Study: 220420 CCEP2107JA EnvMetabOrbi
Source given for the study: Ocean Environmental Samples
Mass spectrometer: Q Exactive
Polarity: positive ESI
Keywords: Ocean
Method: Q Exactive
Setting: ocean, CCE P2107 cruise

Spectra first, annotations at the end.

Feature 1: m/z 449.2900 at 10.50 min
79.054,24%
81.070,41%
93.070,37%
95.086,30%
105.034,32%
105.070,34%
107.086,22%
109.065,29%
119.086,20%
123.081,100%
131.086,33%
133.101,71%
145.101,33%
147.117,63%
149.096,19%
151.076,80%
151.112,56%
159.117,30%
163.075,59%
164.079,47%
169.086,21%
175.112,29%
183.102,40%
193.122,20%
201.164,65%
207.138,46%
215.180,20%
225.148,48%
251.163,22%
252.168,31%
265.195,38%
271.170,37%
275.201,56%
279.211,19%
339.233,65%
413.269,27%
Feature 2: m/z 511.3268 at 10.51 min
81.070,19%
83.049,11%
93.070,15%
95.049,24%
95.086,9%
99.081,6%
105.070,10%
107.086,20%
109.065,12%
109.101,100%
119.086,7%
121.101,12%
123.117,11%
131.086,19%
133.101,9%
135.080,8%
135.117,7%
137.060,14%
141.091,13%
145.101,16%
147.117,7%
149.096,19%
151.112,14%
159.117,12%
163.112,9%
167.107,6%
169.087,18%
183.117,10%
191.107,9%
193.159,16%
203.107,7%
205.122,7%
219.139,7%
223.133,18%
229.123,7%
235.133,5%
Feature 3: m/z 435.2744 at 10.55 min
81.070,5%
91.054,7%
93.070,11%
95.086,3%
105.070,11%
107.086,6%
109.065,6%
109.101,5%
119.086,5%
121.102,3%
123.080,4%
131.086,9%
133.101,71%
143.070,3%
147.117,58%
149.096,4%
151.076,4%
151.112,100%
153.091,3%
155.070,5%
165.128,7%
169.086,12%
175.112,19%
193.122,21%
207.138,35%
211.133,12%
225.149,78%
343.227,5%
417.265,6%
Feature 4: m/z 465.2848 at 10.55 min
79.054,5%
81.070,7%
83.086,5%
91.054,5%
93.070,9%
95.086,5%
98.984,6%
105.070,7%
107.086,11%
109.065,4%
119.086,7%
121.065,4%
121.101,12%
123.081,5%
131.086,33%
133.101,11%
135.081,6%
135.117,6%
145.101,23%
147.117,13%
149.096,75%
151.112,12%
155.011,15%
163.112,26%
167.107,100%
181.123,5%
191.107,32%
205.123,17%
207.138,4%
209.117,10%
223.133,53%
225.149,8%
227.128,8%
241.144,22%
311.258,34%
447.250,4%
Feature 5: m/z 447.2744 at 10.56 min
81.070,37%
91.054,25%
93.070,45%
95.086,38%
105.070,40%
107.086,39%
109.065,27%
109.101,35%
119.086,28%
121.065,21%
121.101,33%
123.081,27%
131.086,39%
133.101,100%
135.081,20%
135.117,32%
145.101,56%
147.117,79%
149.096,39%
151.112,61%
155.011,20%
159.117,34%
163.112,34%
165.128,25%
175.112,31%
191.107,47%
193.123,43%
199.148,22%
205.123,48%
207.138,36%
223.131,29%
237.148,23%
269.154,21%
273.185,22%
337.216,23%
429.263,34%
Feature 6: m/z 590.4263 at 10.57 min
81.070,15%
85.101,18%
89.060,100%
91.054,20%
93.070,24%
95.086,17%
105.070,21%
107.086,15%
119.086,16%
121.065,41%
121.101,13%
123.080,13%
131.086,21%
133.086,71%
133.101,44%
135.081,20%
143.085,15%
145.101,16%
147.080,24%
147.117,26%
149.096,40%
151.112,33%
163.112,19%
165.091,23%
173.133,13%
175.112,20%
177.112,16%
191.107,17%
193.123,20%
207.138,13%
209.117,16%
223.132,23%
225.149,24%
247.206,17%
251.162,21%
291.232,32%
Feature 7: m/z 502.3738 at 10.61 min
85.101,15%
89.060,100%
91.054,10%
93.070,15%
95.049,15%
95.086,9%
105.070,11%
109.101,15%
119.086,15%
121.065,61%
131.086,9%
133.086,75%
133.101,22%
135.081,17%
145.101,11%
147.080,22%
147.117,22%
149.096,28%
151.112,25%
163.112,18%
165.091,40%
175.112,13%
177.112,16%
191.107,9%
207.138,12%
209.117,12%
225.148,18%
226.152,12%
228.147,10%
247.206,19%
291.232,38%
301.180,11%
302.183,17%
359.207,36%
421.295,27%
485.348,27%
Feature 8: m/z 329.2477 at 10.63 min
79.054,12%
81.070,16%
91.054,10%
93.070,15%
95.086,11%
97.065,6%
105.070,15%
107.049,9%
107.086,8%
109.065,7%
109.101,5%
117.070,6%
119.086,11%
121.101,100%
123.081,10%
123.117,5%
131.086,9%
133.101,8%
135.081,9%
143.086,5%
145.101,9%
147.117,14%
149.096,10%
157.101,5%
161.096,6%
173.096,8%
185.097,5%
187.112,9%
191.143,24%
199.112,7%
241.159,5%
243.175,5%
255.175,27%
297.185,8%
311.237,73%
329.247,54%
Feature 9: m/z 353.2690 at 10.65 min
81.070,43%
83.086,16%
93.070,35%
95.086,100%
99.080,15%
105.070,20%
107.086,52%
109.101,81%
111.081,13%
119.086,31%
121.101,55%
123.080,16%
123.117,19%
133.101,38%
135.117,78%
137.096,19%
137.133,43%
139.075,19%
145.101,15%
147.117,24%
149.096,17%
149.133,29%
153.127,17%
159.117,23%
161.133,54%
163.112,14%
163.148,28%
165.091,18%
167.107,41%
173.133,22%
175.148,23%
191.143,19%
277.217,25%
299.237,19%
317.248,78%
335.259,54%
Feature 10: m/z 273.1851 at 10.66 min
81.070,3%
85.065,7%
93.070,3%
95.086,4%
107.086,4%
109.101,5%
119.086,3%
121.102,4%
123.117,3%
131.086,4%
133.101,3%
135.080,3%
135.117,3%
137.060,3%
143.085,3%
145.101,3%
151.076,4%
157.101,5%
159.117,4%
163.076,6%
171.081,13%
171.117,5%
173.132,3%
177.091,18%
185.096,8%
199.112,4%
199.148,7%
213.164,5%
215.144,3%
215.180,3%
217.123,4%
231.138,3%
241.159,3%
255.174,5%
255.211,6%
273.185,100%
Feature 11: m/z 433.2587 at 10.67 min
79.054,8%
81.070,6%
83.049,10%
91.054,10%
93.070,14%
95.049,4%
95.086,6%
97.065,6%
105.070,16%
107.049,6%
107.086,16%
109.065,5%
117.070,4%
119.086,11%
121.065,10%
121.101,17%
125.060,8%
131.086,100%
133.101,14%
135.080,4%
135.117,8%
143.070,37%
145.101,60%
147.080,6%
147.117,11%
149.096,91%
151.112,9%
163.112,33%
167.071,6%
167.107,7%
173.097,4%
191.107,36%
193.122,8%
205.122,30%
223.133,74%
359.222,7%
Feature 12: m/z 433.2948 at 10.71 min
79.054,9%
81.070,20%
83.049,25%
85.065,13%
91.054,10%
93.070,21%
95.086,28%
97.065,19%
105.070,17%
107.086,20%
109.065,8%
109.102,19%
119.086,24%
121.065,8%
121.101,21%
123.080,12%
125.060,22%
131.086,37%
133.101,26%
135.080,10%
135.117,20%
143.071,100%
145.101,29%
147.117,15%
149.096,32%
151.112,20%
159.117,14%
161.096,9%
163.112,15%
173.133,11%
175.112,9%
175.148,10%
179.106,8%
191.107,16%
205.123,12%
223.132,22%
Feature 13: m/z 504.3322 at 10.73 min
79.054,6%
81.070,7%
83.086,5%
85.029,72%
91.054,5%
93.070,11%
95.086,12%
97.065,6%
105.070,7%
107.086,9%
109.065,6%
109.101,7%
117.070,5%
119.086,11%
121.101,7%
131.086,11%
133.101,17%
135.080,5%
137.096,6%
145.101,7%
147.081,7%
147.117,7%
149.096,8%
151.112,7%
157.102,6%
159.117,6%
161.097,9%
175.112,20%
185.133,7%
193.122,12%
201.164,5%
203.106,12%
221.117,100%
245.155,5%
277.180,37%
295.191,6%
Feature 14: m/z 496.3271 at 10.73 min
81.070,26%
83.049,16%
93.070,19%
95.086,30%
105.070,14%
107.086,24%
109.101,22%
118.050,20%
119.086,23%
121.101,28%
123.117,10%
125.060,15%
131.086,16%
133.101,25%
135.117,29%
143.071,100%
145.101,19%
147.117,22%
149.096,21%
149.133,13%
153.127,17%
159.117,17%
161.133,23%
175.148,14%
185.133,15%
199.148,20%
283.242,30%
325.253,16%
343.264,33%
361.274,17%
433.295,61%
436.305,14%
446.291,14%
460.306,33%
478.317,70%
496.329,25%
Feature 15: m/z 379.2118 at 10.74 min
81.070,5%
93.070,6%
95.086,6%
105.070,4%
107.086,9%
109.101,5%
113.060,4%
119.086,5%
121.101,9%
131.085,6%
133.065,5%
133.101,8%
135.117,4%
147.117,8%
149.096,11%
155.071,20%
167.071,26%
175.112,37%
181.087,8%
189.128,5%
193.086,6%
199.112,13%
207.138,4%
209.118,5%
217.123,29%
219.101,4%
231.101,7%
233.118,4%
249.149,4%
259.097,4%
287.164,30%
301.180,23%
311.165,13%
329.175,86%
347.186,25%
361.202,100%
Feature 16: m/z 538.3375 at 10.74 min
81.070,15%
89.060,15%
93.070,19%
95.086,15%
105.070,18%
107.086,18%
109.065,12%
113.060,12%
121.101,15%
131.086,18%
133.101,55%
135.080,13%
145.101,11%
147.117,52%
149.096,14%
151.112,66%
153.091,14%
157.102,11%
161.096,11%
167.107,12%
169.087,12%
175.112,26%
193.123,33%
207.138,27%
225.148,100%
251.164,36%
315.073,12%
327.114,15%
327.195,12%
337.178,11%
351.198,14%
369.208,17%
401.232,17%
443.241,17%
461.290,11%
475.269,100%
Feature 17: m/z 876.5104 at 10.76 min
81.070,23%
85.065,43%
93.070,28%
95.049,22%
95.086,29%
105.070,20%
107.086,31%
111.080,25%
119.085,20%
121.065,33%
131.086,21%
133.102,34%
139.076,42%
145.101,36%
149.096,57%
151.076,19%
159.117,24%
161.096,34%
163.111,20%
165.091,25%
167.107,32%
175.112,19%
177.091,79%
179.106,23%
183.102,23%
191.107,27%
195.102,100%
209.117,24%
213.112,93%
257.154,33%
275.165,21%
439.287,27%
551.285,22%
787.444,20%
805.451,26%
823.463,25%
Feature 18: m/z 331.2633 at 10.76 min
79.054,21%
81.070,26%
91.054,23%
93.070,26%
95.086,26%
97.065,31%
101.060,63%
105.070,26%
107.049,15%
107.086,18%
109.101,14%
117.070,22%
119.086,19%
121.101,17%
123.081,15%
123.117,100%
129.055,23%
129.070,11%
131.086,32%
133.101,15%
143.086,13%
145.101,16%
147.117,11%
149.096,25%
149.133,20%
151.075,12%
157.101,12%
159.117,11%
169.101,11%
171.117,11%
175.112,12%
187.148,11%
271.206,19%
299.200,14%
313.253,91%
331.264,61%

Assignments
1 (449.2900): The ion is C26H41O6+.
Annotated peaks: 79.054 C6H7+; 81.070 C6H9+; 93.070 C7H9+; 95.086 C7H11+; 105.034 C7H5O+; 105.070 C8H9+; 107.086 C8H11+; 109.065 C7H9O+; 119.086 C9H11+; 123.081 C8H11O+; 147.117 C11H15+; 151.076 C9H11O2+; 151.112 C10H15O+; 159.117 C12H15+; 163.075 C10H11O2+; 169.086 C9H13O3+; 175.112 C12H15O+; 183.102 C10H15O3+; 193.122 C12H17O2+; 201.164 C15H21+; 207.138 C13H19O2+; 215.180 C16H23+; 271.170 C18H23O2+; 275.201 C18H27O2+; 339.233 C23H31O2+; 413.269 C26H37O4+
2 (511.3268): C28H47O8+; most likely C28H46O8 as [M+H]+. No structure assigned.
Annotated peaks: 81.070 C6H9+; 83.049 C5H7O+; 93.070 C7H9+; 95.049 C6H7O+; 95.086 C7H11+; 99.081 C6H11O+; 105.070 C8H9+; 107.086 C8H11+; 109.065 C7H9O+; 109.101 C8H13+; 119.086 C9H11+; 123.117 C9H15+; 135.080 C9H11O+; 135.117 C10H15+; 137.060 C8H9O2+; 141.091 C8H13O2+; 147.117 C11H15+; 151.112 C10H15O+; 159.117 C12H15+; 163.112 C11H15O+; 167.107 C10H15O2+; 169.087 C9H13O3+; 183.117 C14H15+; 191.107 C12H15O2+; 193.159 C13H21O+; 203.107 C13H15O2+; 205.122 C13H17O2+; 219.139 C14H19O2+; 223.133 C13H19O3+; 229.123 C15H17O2+; 235.133 C14H19O3+
3 (435.2744): The ion is C25H39O6+. Class: Fatty Acyls.
Annotated peaks: 81.070 C6H9+; 91.054 C7H7+; 93.070 C7H9+; 105.070 C8H9+; 107.086 C8H11+; 109.065 C7H9O+; 109.101 C8H13+; 119.086 C9H11+; 147.117 C11H15+; 151.112 C10H15O+; 155.070 C8H11O3+; 165.128 C11H17O+; 169.086 C9H13O3+; 175.112 C12H15O+; 193.122 C12H17O2+; 207.138 C13H19O2+; 211.133 C12H19O3+; 225.149 C13H21O3+; 343.227 C22H31O3+; 417.265 C25H37O5+
4 (465.2848): The ion is C26H41O7+.
Annotated peaks: 79.054 C6H7+; 81.070 C6H9+; 83.086 C6H11+; 91.054 C7H7+; 93.070 C7H9+; 95.086 C7H11+; 105.070 C8H9+; 107.086 C8H11+; 119.086 C9H11+; 121.065 C8H9O+; 123.081 C8H11O+; 135.081 C9H11O+; 135.117 C10H15+; 147.117 C11H15+; 151.112 C10H15O+; 163.112 C11H15O+; 167.107 C10H15O2+; 181.123 C11H17O2+; 191.107 C12H15O2+; 205.123 C13H17O2+; 207.138 C13H19O2+; 209.117 C12H17O3+; 223.133 C13H19O3+; 225.149 C13H21O3+; 227.128 C12H19O4+; 241.144 C13H21O4+; 311.258 C19H35O3+
5 (447.2744): C26H39O6+; most likely C26H38O6 as [M+H]+. No structure assigned.
Annotated peaks: 81.070 C6H9+; 91.054 C7H7+; 93.070 C7H9+; 95.086 C7H11+; 105.070 C8H9+; 107.086 C8H11+; 109.065 C7H9O+; 109.101 C8H13+; 119.086 C9H11+; 121.065 C8H9O+; 123.081 C8H11O+; 135.081 C9H11O+; 135.117 C10H15+; 147.117 C11H15+; 151.112 C10H15O+; 159.117 C12H15+; 163.112 C11H15O+; 165.128 C11H17O+; 175.112 C12H15O+; 191.107 C12H15O2+; 193.123 C12H17O2+; 199.148 C15H19+; 205.123 C13H17O2+; 207.138 C13H19O2+; 269.154 C18H21O2+; 273.185 C18H25O2+; 337.216 C23H29O2+
6 (590.4263): C31H60NO9+; most likely C31H56O9 as [M+NH4]+. No structure assigned.
Annotated peaks: 81.070 C6H9+; 85.101 C6H13+; 91.054 C7H7+; 93.070 C7H9+; 95.086 C7H11+; 105.070 C8H9+; 107.086 C8H11+; 119.086 C9H11+; 121.065 C8H9O+; 123.080 C8H11O+; 135.081 C9H11O+; 143.085 C11H11+; 147.080 C10H11O+; 147.117 C11H15+; 151.112 C10H15O+; 163.112 C11H15O+; 165.091 C10H13O2+; 173.133 C13H17+; 175.112 C12H15O+; 191.107 C12H15O2+; 193.123 C12H17O2+; 207.138 C13H19O2+; 209.117 C12H17O3+; 223.132 C13H19O3+; 225.149 C13H21O3+; 247.206 C17H27O+; 291.232 C19H31O2+
Possible structures for C31H56O9 [M+NH4]+ (probability): 0.45 CCCCCCCCCc1ccc(OCCOCCOCCOCCOCCOCCOCCOCCO)cc1; 0.55 not listed
7 (502.3738): The ion is C27H52NO7+.
Annotated peaks: 85.101 C6H13+; 91.054 C7H7+; 93.070 C7H9+; 95.049 C6H7O+; 95.086 C7H11+; 105.070 C8H9+; 109.101 C8H13+; 119.086 C9H11+; 121.065 C8H9O+; 135.081 C9H11O+; 147.080 C10H11O+; 147.117 C11H15+; 151.112 C10H15O+; 163.112 C11H15O+; 165.091 C10H13O2+; 175.112 C12H15O+; 191.107 C12H15O2+; 207.138 C13H19O2+; 209.117 C12H17O3+; 247.206 C17H27O+; 359.207 C18H31O7+; 421.295 C25H41O5+; 485.348 C27H49O7+
8 (329.2477): The ion is C22H33O2+.
Annotated peaks: 79.054 C6H7+; 81.070 C6H9+; 91.054 C7H7+; 93.070 C7H9+; 95.086 C7H11+; 97.065 C6H9O+; 105.070 C8H9+; 107.049 C7H7O+; 107.086 C8H11+; 109.065 C7H9O+; 109.101 C8H13+; 117.070 C9H9+; 119.086 C9H11+; 123.081 C8H11O+; 123.117 C9H15+; 135.081 C9H11O+; 143.086 C11H11+; 147.117 C11H15+; 157.101 C12H13+; 161.096 C11H13O+; 173.096 C12H13O+; 185.097 C13H13O+; 187.112 C13H15O+; 191.143 C13H19O+; 199.112 C14H15O+; 241.159 C17H21O+; 243.175 C17H23O+; 255.175 C18H23O+; 311.237 C22H31O+; 329.247 C22H33O2+ precursor
9 (353.2690): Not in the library, but it fragments like FA 20:2 offset by +43.9898 = +CO2. Likely C21H36O4, observed as [M+H]+. The link is tentative.
Annotated peaks: 81.070 C6H9+; 83.086 C6H11+; 93.070 C7H9+; 95.086 C7H11+; 99.080 C6H11O+; 105.070 C8H9+; 107.086 C8H11+; 109.101 C8H13+; 111.081 C7H11O+; 119.086 C9H11+; 123.080 C8H11O+; 123.117 C9H15+; 135.117 C10H15+; 137.096 C9H13O+; 137.133 C10H17+; 139.075 C8H11O2+; 147.117 C11H15+; 149.133 C11H17+; 161.133 C12H17+; 163.148 C12H19+; 165.091 C10H13O2+; 167.107 C10H15O2+; 175.148 C13H19+; 317.248 C21H33O2+; 335.259 C21H35O3+
10 (273.1851): The ion is C18H25O2+.
Annotated peaks: 81.070 C6H9+; 85.065 C5H9O+; 93.070 C7H9+; 95.086 C7H11+; 107.086 C8H11+; 109.101 C8H13+; 119.086 C9H11+; 123.117 C9H15+; 135.080 C9H11O+; 135.117 C10H15+; 137.060 C8H9O2+; 143.085 C11H11+; 151.076 C9H11O2+; 157.101 C12H13+; 159.117 C12H15+; 163.076 C10H11O2+; 171.081 C12H11O+; 171.117 C13H15+; 173.132 C13H17+; 177.091 C11H13O2+; 185.096 C13H13O+; 199.112 C14H15O+; 199.148 C15H19+; 213.164 C16H21+; 215.144 C15H19O+; 215.180 C16H23+; 217.123 C14H17O2+; 231.138 C15H19O2+; 241.159 C17H21O+; 273.185 C18H25O2+ precursor
11 (433.2587): The ion is C25H37O6+.
Annotated peaks: 79.054 C6H7+; 81.070 C6H9+; 83.049 C5H7O+; 91.054 C7H7+; 93.070 C7H9+; 95.049 C6H7O+; 95.086 C7H11+; 97.065 C6H9O+; 105.070 C8H9+; 107.049 C7H7O+; 107.086 C8H11+; 109.065 C7H9O+; 117.070 C9H9+; 119.086 C9H11+; 121.065 C8H9O+; 125.060 C7H9O2+; 135.080 C9H11O+; 135.117 C10H15+; 143.070 C7H11O3+; 147.080 C10H11O+; 147.117 C11H15+; 151.112 C10H15O+; 163.112 C11H15O+; 167.071 C9H11O3+; 167.107 C10H15O2+; 173.097 C12H13O+; 191.107 C12H15O2+; 193.122 C12H17O2+; 205.122 C13H17O2+; 223.133 C13H19O3+; 359.222 C22H31O4+
12 (433.2948): The ion is C26H41O5+.
Annotated peaks: 79.054 C6H7+; 81.070 C6H9+; 83.049 C5H7O+; 85.065 C5H9O+; 91.054 C7H7+; 93.070 C7H9+; 95.086 C7H11+; 97.065 C6H9O+; 105.070 C8H9+; 107.086 C8H11+; 109.065 C7H9O+; 109.102 C8H13+; 119.086 C9H11+; 121.065 C8H9O+; 123.080 C8H11O+; 125.060 C7H9O2+; 135.080 C9H11O+; 135.117 C10H15+; 143.071 C7H11O3+; 147.117 C11H15+; 151.112 C10H15O+; 159.117 C12H15+; 161.096 C11H13O+; 163.112 C11H15O+; 173.133 C13H17+; 175.112 C12H15O+; 175.148 C13H19+; 179.106 C11H15O2+; 191.107 C12H15O2+; 205.123 C13H17O2+
13 (504.3322): The ion is C29H46NO6+.
Annotated peaks: 79.054 C6H7+; 81.070 C6H9+; 83.086 C6H11+; 85.029 C4H5O2+; 91.054 C7H7+; 93.070 C7H9+; 95.086 C7H11+; 97.065 C6H9O+; 105.070 C8H9+; 107.086 C8H11+; 109.065 C7H9O+; 109.101 C8H13+; 117.070 C9H9+; 119.086 C9H11+; 135.080 C9H11O+; 137.096 C9H13O+; 147.081 C10H11O+; 147.117 C11H15+; 151.112 C10H15O+; 157.102 C12H13+; 159.117 C12H15+; 161.097 C11H13O+; 175.112 C12H15O+; 185.133 C14H17+; 193.122 C12H17O2+; 201.164 C15H21+; 203.106 C13H15O2+; 221.117 C13H17O3+; 277.180 C17H25O3+; 295.191 C17H27O4+
14 (496.3271): The ion is C27H46NO7+.
Annotated peaks: 81.070 C6H9+; 83.049 C5H7O+; 93.070 C7H9+; 95.086 C7H11+; 105.070 C8H9+; 107.086 C8H11+; 109.101 C8H13+; 118.050 C4H8NO3+; 119.086 C9H11+; 123.117 C9H15+; 125.060 C7H9O2+; 135.117 C10H15+; 143.071 C7H11O3+; 147.117 C11H15+; 149.133 C11H17+; 153.127 C10H17O+; 159.117 C12H15+; 161.133 C12H17+; 175.148 C13H19+; 185.133 C14H17+; 199.148 C15H19+; 283.242 C21H31+; 343.264 C23H35O2+; 361.274 C23H37O3+; 433.295 C26H41O5+; 436.305 C25H42NO5+; 446.291 C26H40NO5+; 460.306 C27H42NO5+; 478.317 C27H44NO6+; 496.329 C27H46NO7+ precursor
15 (379.2118): C21H31O6+; most likely C21H30O6 as [M+H]+. No structure assigned.
Annotated peaks: 81.070 C6H9+; 93.070 C7H9+; 95.086 C7H11+; 105.070 C8H9+; 107.086 C8H11+; 109.101 C8H13+; 119.086 C9H11+; 133.065 C9H9O+; 135.117 C10H15+; 147.117 C11H15+; 155.071 C8H11O3+; 167.071 C9H11O3+; 175.112 C12H15O+; 181.087 C10H13O3+; 189.128 C13H17O+; 193.086 C11H13O3+; 199.112 C14H15O+; 207.138 C13H19O2+; 209.118 C12H17O3+; 217.123 C14H17O2+; 219.101 C13H15O3+; 231.101 C14H15O3+; 233.118 C14H17O3+; 249.149 C15H21O3+; 287.164 C18H23O3+; 301.180 C19H25O3+; 311.165 C20H23O3+; 329.175 C20H25O4+; 347.186 C20H27O5+; 361.202 C21H29O5+
16 (538.3375): C29H48NO8+; most likely C29H44O8 as [M+NH4]+. No structure assigned.
Annotated peaks: 81.070 C6H9+; 93.070 C7H9+; 95.086 C7H11+; 105.070 C8H9+; 107.086 C8H11+; 109.065 C7H9O+; 113.060 C6H9O2+; 135.080 C9H11O+; 147.117 C11H15+; 151.112 C10H15O+; 153.091 C9H13O2+; 157.102 C12H13+; 161.096 C11H13O+; 167.107 C10H15O2+; 169.087 C9H13O3+; 175.112 C12H15O+; 193.123 C12H17O2+; 207.138 C13H19O2+; 225.148 C13H21O3+; 251.164 C15H23O3+; 461.290 C27H41O6+; 475.269 C27H39O7+
17 (876.5104): The ion is C47H74NO14+.
Annotated peaks: 81.070 C6H9+; 85.065 C5H9O+; 93.070 C7H9+; 95.049 C6H7O+; 95.086 C7H11+; 105.070 C8H9+; 107.086 C8H11+; 111.080 C7H11O+; 119.085 C9H11+; 121.065 C8H9O+; 139.076 C8H11O2+; 151.076 C9H11O2+; 159.117 C12H15+; 161.096 C11H13O+; 163.111 C11H15O+; 165.091 C10H13O2+; 167.107 C10H15O2+; 175.112 C12H15O+; 177.091 C11H13O2+; 179.106 C11H15O2+; 183.102 C10H15O3+; 191.107 C12H15O2+; 195.102 C11H15O3+; 209.117 C12H17O3+; 213.112 C11H17O4+; 257.154 C17H21O2+; 275.165 C17H23O3+; 439.287 C31H37NO+•; 551.285 C29H43O10+; 787.444 C47H63O10+; 805.451 C47H65O11+; 823.463 C47H67O12+
18 (331.2633): The ion is C22H35O2+.
Annotated peaks: 79.054 C6H7+; 81.070 C6H9+; 91.054 C7H7+; 93.070 C7H9+; 95.086 C7H11+; 97.065 C6H9O+; 101.060 C5H9O2+; 105.070 C8H9+; 107.049 C7H7O+; 107.086 C8H11+; 109.101 C8H13+; 117.070 C9H9+; 119.086 C9H11+; 123.081 C8H11O+; 123.117 C9H15+; 129.070 C10H9+; 143.086 C11H11+; 147.117 C11H15+; 149.133 C11H17+; 151.075 C9H11O2+; 157.101 C12H13+; 159.117 C12H15+; 169.101 C13H13+; 171.117 C13H15+; 175.112 C12H15O+; 187.148 C14H19+; 271.206 C19H27O+; 313.253 C22H33O+; 331.264 C22H35O2+ precursor
